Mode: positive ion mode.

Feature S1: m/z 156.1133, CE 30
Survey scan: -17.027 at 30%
69.070 , 3
83.085 , 7 = C6H11+ (loss of CH3N3O)
84.081 , 13 = C5H10N+ (loss of C2H4N2O)
95.060 , 2
110.071 , 68 = C5H8N3+ (loss of C2H6O)
111.092 , 100 = C6H11N2+ (loss of CH3NO)
112.076 , 3
139.076 , 3
156.114 , 18 = C7H14N3O+ (precursor)
Ion formula C7H14N3O+; adduct and structure open. RT = 12.6 min

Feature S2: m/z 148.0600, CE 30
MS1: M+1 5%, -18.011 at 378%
84.045 , 100 = C4H6NO+ (loss of CH2O2 + H2O)
102.056 , 19 = C4H8NO2+ (loss of CH2O2)
148.060 , 24 = C5H10NO4+ (precursor)
[M+H]+ of C5H9NO4: glutamic acid, NC(CCC(=O)O)C(=O)O. RT = 12.6 min.
Candidates for C5H9NO4 [M+H]+, with the chance of each: glutamic acid, NC(CCC(=O)O)C(=O)O (94%) | other (6%)

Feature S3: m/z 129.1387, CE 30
57.045 , 8 = C2H5N2+ (loss of C5H12)
58.066 , 7 = C3H8N+ (loss of C4H9N)
61.011 , 78
83.060 , 30
84.081 , 25 = C5H10N+ (loss of C2H7N)
112.112 , 100 = C7H14N+ (loss of NH3)
129.139 , 50 = C7H17N2+ (precursor)
Ion formula C7H17N2+; adduct and structure open. May be an in-source fragment. RT = 12.6 min

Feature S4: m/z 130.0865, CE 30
84.045 , 100 = C4H6NO+ (loss of C2H6O)
130.086 , 4 = C6H12NO2+ (precursor)
Ion formula C6H12NO2+; adduct and structure open. RT = 12.6 min

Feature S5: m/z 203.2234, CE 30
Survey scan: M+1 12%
58.065 , 4 = C3H8N+
72.081 , 5 = C4H10N+
84.081 , 4 = C5H10N+
112.112 , 56
129.139 , 100 = C7H17N2+ from *CCCCNCCCN
203.223 , 28 = C10H27N4+ (precursor)
Spermine, C10H26N4, [M+H]+, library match (level 2). SMILES NCCCNCCCCNCCCN. RT = 12.6 min

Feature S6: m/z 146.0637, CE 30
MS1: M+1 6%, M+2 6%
55.055 , 26 = C4H7+ (loss of C2H5NOS)
61.011 , 24 = C2H5S+ (loss of C4H7NO)
64.940 , 5
65.006 , 7 = CH5OS+ (loss of C5H7N)
67.054 , 5 = C5H7+ (loss of CH5NOS)
70.065 , 6 = C4H8N+ (loss of C2H4OS)
72.081 , 100 = C4H10N+ (loss of C2H2OS)
75.027 , 6 = C3H7S+ (loss of C3H5NO)
82.065 , 31 = C5H8N+ (loss of CH4OS)
87.027 , 22 = C4H7S+ (loss of C2H5NO)
98.060 , 13 = C5H8NO+ (loss of CH4S)
101.042 , 23 = C5H9S+ (loss of CH3NO)
112.113 , 28
127.938 , 6
129.038 , 6 = C6H9OS+ (loss of NH3)
129.139 , 6
146.064 , 52 = C6H12NOS+ (precursor)
Ion formula C6H12NOS+; adduct and structure open. RT = 12.6 min

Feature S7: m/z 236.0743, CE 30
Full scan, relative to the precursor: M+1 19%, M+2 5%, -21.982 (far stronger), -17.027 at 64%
71.097 , 5
138.008 , 6
141.001 , 12 = C6H5O2S+ (loss of C6H9N)
178.187 , 6
219.048 , 100 = C12H11O2S+ (loss of NH3)
Ion formula C12H14NO2S+; adduct and structure open. RT = 12.6 min

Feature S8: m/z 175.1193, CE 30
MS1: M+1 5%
60.056 , 53
70.065 , 56 = C4H8N+
72.081 , 4 = C4H10N+
84.081 , 2
112.087 , 5 = C5H10N3+ (loss of CH5NO2)
114.103 , 1 = C5H12N3+ (loss of CH3NO2)
115.087 , 1 = C5H11N2O+ (loss of CH4N2O)
116.071 , 53 = C5H10NO2+ from *CCCC(N)C(=O)O
130.098 , 20 = C5H12N3O+ (loss of CH3NO)
151.939 , 1
157.108 , 4 = C6H13N4O+ (loss of H2O)
158.093 , 20 = C6H12N3O2+ (loss of NH3)
175.119 , 100 = C6H15N4O2+ (precursor)
[M+H]+, C6H14N4O2, NC(N)=NCCCC(N)C(=O)O, Arginine [level 2]. RT = 12.6 min

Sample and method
Organism or sample type: Arabidopsis thaliana
Acquired on: Thermo Q Exactive HF hybrid Orbitrap
Material: plant tissue
Method: HILIC amide, positive mode
Data set: Arabidopsis Nit1 knockout metabolomics
